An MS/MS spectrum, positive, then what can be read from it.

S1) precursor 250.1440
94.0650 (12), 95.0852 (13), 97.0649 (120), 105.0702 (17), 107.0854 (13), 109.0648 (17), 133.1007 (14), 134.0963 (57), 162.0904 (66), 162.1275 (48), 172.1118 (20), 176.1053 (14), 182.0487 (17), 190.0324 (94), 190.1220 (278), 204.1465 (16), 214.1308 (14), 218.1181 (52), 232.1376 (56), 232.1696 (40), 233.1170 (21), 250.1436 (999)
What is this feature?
Composition C14H20NO3+; not identified further. Retention time: 426 s.

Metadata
Source given for the study: environmental samples
Acquired on: Q Exactive
Preparation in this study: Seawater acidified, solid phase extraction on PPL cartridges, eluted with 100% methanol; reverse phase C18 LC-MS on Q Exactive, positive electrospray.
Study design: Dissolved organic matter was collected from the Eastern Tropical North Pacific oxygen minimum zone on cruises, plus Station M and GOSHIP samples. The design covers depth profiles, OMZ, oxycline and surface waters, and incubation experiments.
Extract: solid phase extraction (PPL), methanol
Method: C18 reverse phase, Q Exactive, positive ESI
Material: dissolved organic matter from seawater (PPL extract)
Title: Lab ETNP 2017 and 2018
